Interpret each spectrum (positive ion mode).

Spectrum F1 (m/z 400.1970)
TOP [>50%] | 89.060 [C4H9O2+], 301.143 [C18H21O4+ (CH9NO4 lost)], 319.155 [C18H23O5+ (CH7NO3 lost)], 347.149 [C19H23O6+ (2 H2O + NH3 lost)], 365.122, 365.160 [C19H25O7+ (H2O + NH3 lost)]
HIGH [15-50%] | 245.117, 255.138 [C17H19O2+ (C2H11NO6 lost)], 273.148, 283.133 [C18H19O3+ (CH11NO5 lost)], 319.118 [C17H19O6+ (C2H11NO2 lost)], 329.139 [C19H21O5+ (H9NO3 lost)], 337.128, 337.165 [C18H25O6+ (CH5NO2 lost)], 347.112, 383.132, 383.171 [C19H27O8+ (NH3 lost)], 400.201 [precursor]
-> Ion formula C19H30NO8+; adduct and structure open. RT = 5.1 min

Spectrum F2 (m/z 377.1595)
TOP [>50%] | 377.160 [precursor]
HIGH [15-50%] | 95.050 [C6H7O+], 145.101 [C11H13+], 157.102 [C12H13+], 173.096 [C12H13O+], 183.117 [C14H15+ (C6H10O7 lost)], 197.132 [C15H17+ (C5H8O7 lost)], 225.128 [C16H17O+ (C4H8O6 lost)], 243.137, 253.123 [C17H17O2+ (C3H8O5 lost)], 267.138 [C18H19O2+ (C2H6O5 lost)], 271.134 [C17H19O3+ (C3H6O4 lost)], 285.149 [C18H21O3+ (C2H4O4 lost)], 295.134 [C19H19O3+ (CH6O4 lost)], 313.144 [C19H21O4+ (CH2O2 + H2O lost)], 331.155 [C19H23O5+ (CH2O2 lost)], 341.139 [C20H21O5+ (2 H2O lost)], 359.151 [C20H23O6+ (H2O lost)]
-> Ion formula C20H25O7+; adduct and structure open. RT = 5.1 min

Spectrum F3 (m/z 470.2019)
TOP [>50%] | 371.149 [C21H23O6+ (CH9NO4 lost)], 389.160 [C21H25O7+ (CH7NO3 lost)], 417.152, 435.166 [C22H27O9+ (H2O + NH3 lost)]
HIGH [15-50%] | 297.149 [C19H21O3+ (C3H11NO7 lost)], 301.145 [C18H21O4+ (C4H11NO6 lost)], 311.127, 315.160 [C19H23O4+ (C3H9NO6 lost)], 325.144 [C20H21O4+ (C2H11NO6 lost)], 329.137, 343.154 [C20H23O5+ (C2H9NO5 lost)], 353.139 [C21H21O5+ (CH11NO5 lost)], 353.175, 361.164, 371.187, 375.145 [C20H23O7+ (C2H9NO3 lost)], 399.139, 453.185
-> Ion C22H32NO10+, likely [M+NH4]+ of C22H28O10; structure open. RT = 5.1 min

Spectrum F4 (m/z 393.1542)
TOP [>50%] | 89.060 [C4H9O2+]
HIGH [15-50%] | 87.045 [C4H7O2+], 133.086 [C6H13O3+], 393.153 [precursor]
MID [4-15%] | 80.055, 102.068, 103.039 [C4H7O3+], 124.082, 177.112 [C8H17O4+], 241.122 [C16H17O2+ (C4H8O6 lost)], 255.137, 283.133 [C18H19O3+ (C2H6O5 lost)], 301.144 [C18H21O4+ (C2H4O4 lost)], 311.128 [C19H19O4+ (CH6O4 lost)], 329.139 [C19H21O5+ (CH2O2 + H2O lost)], 347.150 [C19H23O6+ (CH2O2 lost)], 357.134 [C20H21O6+ (2 H2O lost)], 375.140
-> Ion formula C20H25O8+; adduct and structure open. RT = 5.1 min

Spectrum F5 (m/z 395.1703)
TOP [>50%] | 285.149 [C18H21O3+ (C2H6O5 lost)], 313.144 [C19H21O4+ (CH6O4 lost)], 331.155 [C19H23O5+ (CH2O2 + H2O lost)], 359.150 [C20H23O6+ (2 H2O lost)], 377.161 [C20H25O7+ (H2O lost)], 395.170 [precursor]
HIGH [15-50%] | 123.081 [C8H11O+], 157.101 [C12H13+], 229.122 [C15H17O2+ (C5H10O6 lost)], 241.123 [C16H17O2+ (C4H10O6 lost)], 243.138 [C16H19O2+ (C4H8O6 lost)], 257.117 [C16H17O3+ (C4H10O5 lost)], 267.139 [C18H19O2+ (C2H8O6 lost)], 271.134 [C17H19O3+ (C3H8O5 lost)], 303.160 [C18H23O4+ (C2H4O4 lost)], 317.139 [C18H21O5+ (C2H6O3 lost)], 341.139 [C20H21O5+ (3 H2O lost)], 378.162
-> Ion formula C20H27O8+; adduct and structure open. RT = 5.1 min

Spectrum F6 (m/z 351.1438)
TOP [>50%] | 287.128 [C17H19O4+ (CH2O2 + H2O lost)], 333.134 [C18H21O6+ (H2O lost)], 351.143 [precursor]
HIGH [15-50%] | 157.101 [C12H13+ (C6H10O7 lost)], 171.117 [C13H15+ (C5H8O7 lost)], 213.128 [C15H17O+ (C3H6O6 lost)], 231.138 [C15H19O2+ (C3H4O5 lost)], 241.122 [C16H17O2+ (C2H6O5 lost)], 243.138, 245.117 [C15H17O3+ (C3H6O4 lost)], 259.133 [C16H19O3+ (C2H4O4 lost)], 269.118 [C17H17O3+ (CH6O4 lost)], 269.152, 287.165, 305.139 [C17H21O5+ (CH2O2 lost)], 315.123 [C18H19O5+ (2 H2O lost)], 315.160, 333.171
-> Ion formula C18H23O7+; adduct and structure open. RT = 5.2 min

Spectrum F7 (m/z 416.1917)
TOP [>50%] | 317.139 [C18H21O5+ (CH9NO4 lost)], 335.149 [C18H23O6+ (CH7NO3 lost)], 353.160 [C18H25O7+ (CH5NO2 lost)], 363.143, 381.154 [C19H25O8+ (H2O + NH3 lost)]
HIGH [15-50%] | 86.097, 89.060 [C4H9O2+], 229.123, 271.133 [C17H19O3+ (C2H11NO6 lost)], 275.129 [C16H19O4+ (C3H11NO5 lost)], 289.144 [C17H21O4+ (C2H9NO5 lost)], 299.128 [C18H19O4+ (CH11NO5 lost)], 321.134 [C17H21O6+ (C2H9NO3 lost)], 339.145 [C17H23O7+ (C2H7NO2 lost)], 345.133 [C19H21O6+ (H9NO3 lost)], 345.171, 363.182, 399.166 [C19H27O9+ (NH3 lost)]
-> Ion formula C19H30NO9+; adduct and structure open. RT = 5.3 min

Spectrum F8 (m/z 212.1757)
TOP [>50%] | 170.154 [C10H20NO+ (CH2N2 lost)], 212.176 [precursor]
HIGH [15-50%] | 152.143 [C10H18N+ (CH4N2O lost)]
-> Ion C11H22N3O+, likely [M+H]+ of C11H21N3O; structure open. RT = 5.3 min

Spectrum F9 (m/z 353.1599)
TOP [>50%] | 229.123 [C15H17O2+ (C3H8O5 lost)], 243.138 [C16H19O2+ (C2H6O5 lost)], 271.133 [C17H19O3+ (CH6O4 lost)], 289.144 [C17H21O4+ (CH2O2 + H2O lost)], 307.154 [C17H23O5+ (CH2O2 lost)], 317.139 [C18H21O5+ (2 H2O lost)], 335.149 [C18H23O6+ (H2O lost)], 353.158 [precursor]
HIGH [15-50%] | 109.065 [C7H9O+], 145.101 [C11H13+], 157.101 [C12H13+ (C6H12O7 lost)], 159.117 [C12H15+ (C6H10O7 lost)], 161.096 [C11H13O+ (C7H12O6 lost)], 171.117 [C13H15+ (C5H10O7 lost)], 173.096 [C12H13O+ (C6H12O6 lost)], 201.128 [C14H17O+ (C4H8O6 lost)], 215.106 [C14H15O2+ (C4H10O5 lost)], 261.148
-> Ion formula C18H25O7+; adduct and structure open. RT = 5.3 min

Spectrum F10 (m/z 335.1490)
TOP [>50%] | 317.139 [C18H21O5+ (H2O lost)], 335.149 [precursor]
HIGH [15-50%] | 119.086 [C9H11+], 145.101 [C11H13+ (C7H10O6 lost)], 157.101 [C12H13+ (C6H10O6 lost)], 171.117 [C13H15+ (C5H8O6 lost)], 187.111 [C13H15O+ (C5H8O5 lost)], 197.133 [C15H17+ (C3H6O6 lost)], 201.128 [C14H17O+ (C4H6O5 lost)], 215.143 [C15H19O+ (C3H4O5 lost)], 225.128 [C16H17O+ (C2H6O5 lost)], 229.122 [C15H17O2+ (C3H6O4 lost)], 243.137, 253.123 [C17H17O2+ (CH6O4 lost)], 271.133 [C17H19O3+ (CH2O2 + H2O lost)], 289.144 [C17H21O4+ (CH2O2 lost)], 299.164, 317.175
-> Ion formula C18H23O6+; adduct and structure open. RT = 5.4 min

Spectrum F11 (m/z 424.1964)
TOP [>50%] | 343.154 [C20H23O5+ (CH7NO3 lost)], 389.160 [C21H25O7+ (H2O + NH3 lost)], 407.173
HIGH [15-50%] | 157.102 [C12H13+], 255.138 [C17H19O2+ (C4H11NO6 lost)], 283.133 [C18H19O3+ (C3H11NO5 lost)], 297.149 [C19H21O3+ (C2H9NO5 lost)], 299.164, 315.159 [C19H23O4+ (C2H7NO4 lost)], 325.144 [C20H21O4+ (CH9NO4 lost)], 329.138 [C19H21O5+ (C2H9NO3 lost)], 347.149 [C19H23O6+ (C2H7NO2 lost)], 353.138 [C21H21O5+ (H9NO3 lost)], 361.165 [C20H25O6+ (CH5NO2 lost)], 371.149 [C21H23O6+ (2 H2O + NH3 lost)], 389.120, 407.131, 424.202 [precursor]
-> Ion C21H30NO8+, likely [M+NH4]+ of C21H26O8; structure open. RT = 5.4 min

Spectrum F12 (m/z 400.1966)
TOP [>50%] | 301.144 [C18H21O4+ (CH9NO4 lost)], 319.155 [C18H23O5+ (CH7NO3 lost)], 347.149 [C19H23O6+ (2 H2O + NH3 lost)], 365.160 [C19H25O7+ (H2O + NH3 lost)]
HIGH [15-50%] | 198.068 [C13H10O2+•], 255.138 [C17H19O2+ (C2H11NO6 lost)], 259.133 [C16H19O3+ (C3H11NO5 lost)], 273.149 [C17H21O3+ (C2H9NO5 lost)], 277.143 [C16H21O4+ (C3H9NO4 lost)], 287.128 [C17H19O4+ (C2H11NO4 lost)], 291.160 [C17H23O4+ (C2H7NO4 lost)], 305.139 [C17H21O5+ (C2H9NO3 lost)], 319.117, 329.138 [C19H21O5+ (H9NO3 lost)], 337.127, 337.165 [C18H25O6+ (CH5NO2 lost)], 365.122, 383.173
-> Ion C19H30NO8+, likely [M+NH4]+ of C19H26O8; structure open. RT = 5.4 min

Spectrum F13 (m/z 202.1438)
TOP [>50%] | 125.096 [C8H13O+ (C2H7NO2 lost)], 170.118 [C9H16NO2+ (CH4O lost)]
HIGH [15-50%] | 97.102 [C7H13+ (C3H7NO3 lost)], 107.086 [C8H11+ (C2H9NO3 lost)], 135.081 [C9H11O+ (CH9NO2 lost)], 142.123 [C8H16NO+ (C2H4O2 lost)], 153.091 [C9H13O2+ (CH7NO lost)]
MID [4-15%] | 79.055 [C6H7+ (C4H13NO3 lost)], 83.086 [C6H11+ (C4H9NO3 lost)], 93.070 [C7H9+ (C3H11NO3 lost)], 124.112 [C8H14N+ (C2H6O3 lost)], 152.107 [C9H14NO+ (CH6O2 lost)], 171.102 [C9H15O3+ (CH5N lost)]
LOW [<4%] | 81.071, 100.113, 109.102, 111.081, 157.123
-> Ion formula C10H20NO3+; adduct and structure open. RT = 5.5 min

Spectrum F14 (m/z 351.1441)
TOP [>50%] | 287.128 [C17H19O4+ (CH2O2 + H2O lost)], 305.139 [C17H21O5+ (CH2O2 lost)], 315.160, 333.134 [C18H21O6+ (H2O lost)], 333.172, 351.143 [precursor]
HIGH [15-50%] | 145.101 [C11H13+], 157.101 [C12H13+ (C6H10O7 lost)], 159.117 [C12H15+ (C6H8O7 lost)], 171.117 [C13H15+ (C5H8O7 lost)], 201.112 [C10H17O4+ (C8H6O3 lost)], 213.128 [C15H17O+ (C3H6O6 lost)], 217.122 [C14H17O2+ (C4H6O5 lost)], 227.107 [C15H15O2+ (C3H8O5 lost)], 241.122 [C16H17O2+ (C2H6O5 lost)], 259.133 [C16H19O3+ (C2H4O4 lost)], 269.153, 287.165
-> Ion formula C18H23O7+; adduct and structure open. RT = 5.6 min

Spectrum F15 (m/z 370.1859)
TOP [>50%] | 289.144 [C17H21O4+ (CH7NO3 lost)], 307.154 [C17H23O5+ (CH5NO2 lost)], 317.139 [C18H21O5+ (2 H2O + NH3 lost)], 335.149 [C18H23O6+ (H2O + NH3 lost)], 353.160 [C18H25O7+ (NH3 lost)]
HIGH [15-50%] | 103.076 [C5H11O2+], 117.091 [C6H13O2+], 229.123 [C15H17O2+ (C3H11NO5 lost)], 243.138 [C16H19O2+ (C2H9NO5 lost)], 245.155 [C16H21O2+ (C2H7NO5 lost)], 261.148, 271.133 [C17H19O3+ (CH9NO4 lost)], 275.128 [C16H19O4+ (C2H9NO3 lost)], 293.139 [C16H21O5+ (C2H7NO2 lost)], 299.128 [C18H19O4+ (H9NO3 lost)], 317.175, 335.186, 370.188 [precursor]
-> Ion C18H28NO7+, likely [M+NH4]+ of C18H24O7; structure open. RT = 5.6 min

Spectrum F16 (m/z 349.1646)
TOP [>50%] | 285.149 [C18H21O3+ (CH2O2 + H2O lost)], 303.160 [C18H23O4+ (CH2O2 lost)], 331.155 [C19H23O5+ (H2O lost)], 349.165 [precursor]
HIGH [15-50%] | 119.086 [C9H11+], 145.101 [C11H13+], 157.101 [C12H13+ (C7H12O6 lost)], 171.117 [C13H15+ (C6H10O6 lost)], 187.112 [C13H15O+ (C6H10O5 lost)], 211.112 [C15H15O+ (C4H10O5 lost)], 225.127 [C16H17O+ (C3H8O5 lost)], 229.122 [C15H17O2+ (C4H8O4 lost)], 239.143 [C17H19O+ (C2H6O5 lost)], 243.138 [C16H19O2+ (C3H6O4 lost)], 257.154 [C17H21O2+ (C2H4O4 lost)], 271.134 [C17H19O3+ (C2H6O3 lost)], 303.123 [C17H19O5+ (C2H6O lost)], 313.144 [C19H21O4+ (2 H2O lost)]
-> Ion formula C19H25O6+; adduct and structure open. RT = 5.6 min

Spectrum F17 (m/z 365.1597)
TOP [>50%] | 283.133 [C18H19O3+ (CH6O4 lost)], 301.144 [C18H21O4+ (CH2O2 + H2O lost)], 319.155 [C18H23O5+ (CH2O2 lost)], 329.139 [C19H21O5+ (2 H2O lost)], 347.149 [C19H23O6+ (H2O lost)], 365.159 [precursor]
HIGH [15-50%] | 107.086 [C8H11+], 159.117 [C12H15+], 171.117 [C13H15+ (C6H10O7 lost)], 173.096 [C12H13O+ (C7H12O6 lost)], 213.128 [C15H17O+ (C4H8O6 lost)], 241.122 [C16H17O2+ (C3H8O5 lost)], 255.138 [C17H19O2+ (C2H6O5 lost)], 259.134 [C16H19O3+ (C3H6O4 lost)], 273.149 [C17H21O3+ (C2H4O4 lost)], 287.129 [C17H19O4+ (C2H6O3 lost)], 329.176, 347.186
-> Ion formula C19H25O7+; adduct and structure open. RT = 5.7 min

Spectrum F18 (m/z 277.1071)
TOP [>50%] | 121.029 [C7H5O2+ (C8H12O3 lost)]
HIGH [15-50%] | 123.044 [C7H7O2+ (C8H10O3 lost)], 189.091 [C12H13O2+ (C3H4O3 lost)], 217.086 [C13H13O3+ (C2H4O2 lost)], 231.102 [C14H15O3+ (CH2O2 lost)], 259.096 [C15H15O4+ (H2O lost)]
MID [4-15%] | 121.065 [C8H9O+ (C7H8O4 lost)], 135.081 [C9H11O+ (C6H6O4 lost)], 161.096 [C11H13O+ (C4H4O4 lost)], 171.080 [C12H11O+ (C3H6O4 lost)], 183.065 [C9H11O4+ (C6H6O lost)], 213.091 [C14H13O2+ (CH2O2 + H2O lost)], 215.128, 259.155
LOW [<4%] | 95.050, 173.096, 215.107, 277.107 [precursor]
-> Ion formula C15H17O5+; adduct and structure open. RT = 5.7 min

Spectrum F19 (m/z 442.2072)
TOP [>50%] | 343.154 [C20H23O5+ (CH9NO4 lost)], 361.165 [C20H25O6+ (CH7NO3 lost)], 389.158, 407.172 [C21H27O8+ (H2O + NH3 lost)]
HIGH [15-50%] | 161.096 [C11H13O+], 187.133 [C10H19O3+], 283.133 [C18H19O3+ (C3H13NO6 lost)], 297.149 [C19H21O3+ (C2H11NO6 lost)], 315.159 [C19H23O4+ (C2H9NO5 lost)], 347.149, 361.127, 365.159, 371.148, 371.185, 379.178, 389.197, 407.130, 425.185
-> Ion C21H32NO9+, likely [M+NH4]+ of C21H28O9; structure open. RT = 5.7 min

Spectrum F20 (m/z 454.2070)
TOP [>50%] | 373.165 [C21H25O6+ (CH7NO3 lost)], 401.156, 419.170 [C22H27O8+ (H2O + NH3 lost)], 437.184
HIGH [15-50%] | 114.092, 309.149 [C20H21O3+ (C2H11NO6 lost)], 311.166 [C20H23O3+ (C2H9NO6 lost)], 313.144 [C19H21O4+ (C3H11NO5 lost)], 327.159, 345.170 [C20H25O5+ (C2H7NO4 lost)], 355.154 [C21H23O5+ (CH9NO4 lost)], 355.191, 359.149 [C20H23O6+ (C2H9NO3 lost)], 373.126, 377.161 [C20H25O7+ (C2H7NO2 lost)], 383.187, 391.178, 401.199
-> Ion formula C22H32NO9+; adduct and structure open. RT = 5.8 min

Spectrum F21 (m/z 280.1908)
TOP [>50%] | 81.071 [C6H9+ (C10H17NO3 lost)], 280.191 [precursor]
HIGH [15-50%] | 109.065 [C7H9O+ (C9H17NO2 lost)], 154.123 [C9H16NO+ (C7H10O2 lost)], 172.133 [C9H18NO2+ (C7H8O lost)]
MID [4-15%] | 79.055 [C6H7+], 109.102 [C8H13+ (C8H13NO3 lost)], 112.076 [C6H10NO+ (C10H16O2 lost)], 126.092 [C7H12NO+ (C9H14O2 lost)], 234.185 [C15H24NO+ (CH2O2 lost)]
LOW [<4%] | 98.061, 119.085, 126.128, 137.096, 220.134, 245.117, 262.145, 263.128
-> Ion formula C16H26NO3+; adduct and structure open. RT = 5.9 min

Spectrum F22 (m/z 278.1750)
TOP [>50%] | 81.071 [C6H9+ (C10H15NO3 lost)], 278.175 [precursor]
HIGH [15-50%] | 109.065 [C7H9O+ (C9H15NO2 lost)], 170.118 [C9H16NO2+ (C7H8O lost)]
MID [4-15%] | 79.055 [C6H7+ (C10H17NO3 lost)], 107.086 [C8H11+ (C8H13NO3 lost)], 110.060 [C6H8NO+ (C10H16O2 lost)], 121.029 [C7H5O2+ (C9H19NO lost)], 122.032, 126.092 [C7H12NO+ (C9H12O2 lost)], 152.107 [C9H14NO+ (C7H10O2 lost)], 153.091 [C9H13O2+ (C7H11NO lost)], 218.090
LOW [<4%] | 124.112, 135.080, 232.105, 232.168, 260.100
-> Ion formula C16H24NO3+; adduct and structure open. RT = 6.0 min

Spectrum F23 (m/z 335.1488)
TOP [>50%] | 335.148 [precursor]
HIGH [15-50%] | 107.086 [C8H11+], 109.065 [C7H9O+], 119.086 [C9H11+], 133.101 [C10H13+], 145.101 [C11H13+ (C7H10O6 lost)], 159.117 [C12H15+ (C6H8O6 lost)], 187.112 [C13H15O+ (C5H8O5 lost)], 215.128 [C11H19O4+ (C7H4O2 lost)], 229.121, 243.138 [C16H19O2+ (C2H4O4 lost)], 257.127, 271.133 [C17H19O3+ (CH2O2 + H2O lost)], 271.169, 289.144 [C17H21O4+ (CH2O2 lost)], 299.165, 317.139 [C18H21O5+ (H2O lost)], 317.175
-> Ion C18H23O6+, likely [M+H]+ of C18H22O6; structure open. RT = 6.0 min

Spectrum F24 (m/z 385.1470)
TOP [>50%] | 385.147 [precursor]
HIGH [15-50%] | 195.063 [C8H12NaO4+ (C8H14O5 lost)], 213.073 [C8H14NaO5+ (C8H12O4 lost)], 281.099 [C12H18NaO6+ (C4H8O3 lost)], 299.110 [C12H20NaO7+ (C4H6O2 lost)]
MID [4-15%] | 93.070 [C7H9+], 109.065 [C7H9O+], 117.091 [C6H13O2+], 118.095, 175.133 [C9H19O3+], 304.161, 332.158, 350.165, 368.272
LOW [<4%] | 107.086 [C8H11+], 123.081 [C8H11O+], 133.101 [C10H13+], 176.136
-> Ion C16H26NaO9+, likely [M+Na]+ of C16H26O9; structure open. RT = 6.1 min.
Structure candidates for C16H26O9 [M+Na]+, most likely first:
  46% CC(O)CC(=O)OC(C)CC(=O)OC(C)CC(=O)OC(C)CC(=O)O
  4% CCC(O)C(=O)OC(CC)C(=O)OC(CC)C(=O)OC(CC)C(=O)O
  50% something else

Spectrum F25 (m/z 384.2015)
TOP [>50%] | 117.091 [C6H13O2+]
HIGH [15-50%] | 175.133 [C9H19O3+], 303.159 [C18H23O4+ (CH7NO3 lost)], 331.154 [C19H23O5+ (2 H2O + NH3 lost)], 349.165 [C19H25O6+ (H2O + NH3 lost)], 367.269
MID [4-15%] | 115.076 [C6H11O2+], 215.128 [C11H19O4+ (C8H11NO3 lost)], 216.131, 217.135, 233.175 [C12H25O4+ (C7H5NO3 lost)], 257.154 [C17H21O2+ (C2H9NO5 lost)], 285.149 [C18H21O3+ (CH9NO4 lost)], 289.144 [C17H21O4+ (C2H9NO3 lost)], 307.154 [C17H23O5+ (C2H7NO2 lost)], 321.170 [C18H25O5+ (CH5NO2 lost)], 349.128, 367.175 [C19H27O7+ (NH3 lost)]
-> Ion C19H30NO7+, likely [M+NH4]+ of C19H26O7; structure open. RT = 6.1 min

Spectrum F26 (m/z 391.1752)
TOP [>50%] | 149.023 [C8H5O3+], 391.176 [precursor]
HIGH [15-50%] | 257.128, 327.160 [C20H23O4+ (CH2O2 + H2O lost)], 345.170 [C20H25O5+ (CH2O2 lost)], 373.161
MID [4-15%] | 93.070 [C7H9+], 107.086 [C8H11+], 119.086 [C9H11+], 133.101 [C10H13+], 157.101 [C12H13+], 239.143 [C17H19O+ (C4H8O6 lost)], 267.138 [C18H19O2+ (C3H8O5 lost)], 281.154 [C19H21O2+ (C2H6O5 lost)], 299.164 [C19H23O3+ (C2H4O4 lost)], 309.149 [C20H21O3+ (CH6O4 lost)], 313.144 [C19H21O4+ (C2H6O3 lost)], 355.155 [C21H23O5+ (2 H2O lost)]
-> Ion C21H27O7+, likely [M+H]+ of C21H26O7; structure open. RT = 6.2 min

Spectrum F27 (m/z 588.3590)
TOP [>50%] | 201.112 [C10H17O4+]
HIGH [15-50%] | 89.060 [C4H9O2+], 245.138 [C12H21O5+]
MID [4-15%] | 83.086 [C6H11+], 133.086 [C6H13O3+], 183.102 [C10H15O3+], 289.165 [C14H25O6+], 333.191
LOW [<4%] | 95.086, 99.045, 111.081, 157.086, 175.097, 177.112, 227.127, 377.217, 553.320
-> Ion C26H54NO13+, likely [M+NH4]+ of C26H50O13; structure open. RT = 6.2 min.
Structure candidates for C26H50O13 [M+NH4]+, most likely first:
  19% O=C(CCCCCCC(=O)OCCOCCOCCOCCOCCO)OCCOCCOCCOCCO (in silico)
  81% something else

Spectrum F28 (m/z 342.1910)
TOP [>50%] | 88.076 [C4H10NO+]
HIGH [15-50%] | 134.081 [C5H12NO3+], 307.154 [C17H23O5+ (H2O + NH3 lost)]
MID [4-15%] | 81.071 [C6H9+], 102.055 [C4H8NO2+], 107.086 [C8H11+], 123.117 [C9H15+], 149.096 [C10H13O+ (C7H15NO5 lost)], 154.123 [C9H16NO+ (C8H12O5 lost)], 155.126, 177.091 [C11H13O2+ (C6H15NO4 lost)], 243.138 [C16H19O2+ (CH9NO4 lost)], 261.149 [C16H21O3+ (CH7NO3 lost)], 279.160 [C16H23O4+ (CH5NO2 lost)], 289.144 [C17H21O4+ (2 H2O + NH3 lost)], 296.186 [C16H26NO4+ (CH2O2 lost)], 310.164, 325.165 [C17H25O6+ (NH3 lost)]
-> Ion formula C17H28NO6+; adduct and structure open. RT = 6.2 min

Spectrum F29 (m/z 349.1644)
TOP [>50%] | 285.149 [C18H21O3+ (CH2O2 + H2O lost)], 331.154 [C19H23O5+ (H2O lost)], 349.164 [precursor]
HIGH [15-50%] | 107.086 [C8H11+], 123.081 [C8H11O+], 133.101 [C10H13+], 171.117 [C13H15+ (C6H10O6 lost)], 173.096 [C12H13O+ (C7H12O5 lost)], 225.128 [C16H17O+ (C3H8O5 lost)], 229.122 [C15H17O2+ (C4H8O4 lost)], 243.138 [C16H19O2+ (C3H6O4 lost)], 257.154 [C17H21O2+ (C2H4O4 lost)], 267.138 [C18H19O2+ (CH6O4 lost)], 289.144 [C17H21O4+ (C2H4O2 lost)], 303.160 [C18H23O4+ (CH2O2 lost)], 313.144 [C19H21O4+ (2 H2O lost)], 313.181, 331.191
-> Ion formula C19H25O6+; adduct and structure open. RT = 6.2 min

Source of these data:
Source given for the study: environmental samples
MS platform: Q Exactive
Preparation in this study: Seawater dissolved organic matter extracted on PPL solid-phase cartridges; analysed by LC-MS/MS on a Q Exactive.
Extract: PPL solid phase extraction
Material: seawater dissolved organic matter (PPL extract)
Setting: coastal survey (MBHUI)
Title: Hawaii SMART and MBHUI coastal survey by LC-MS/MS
Tags: DOM, Hawaii, Non-targeted LC-MS/MS
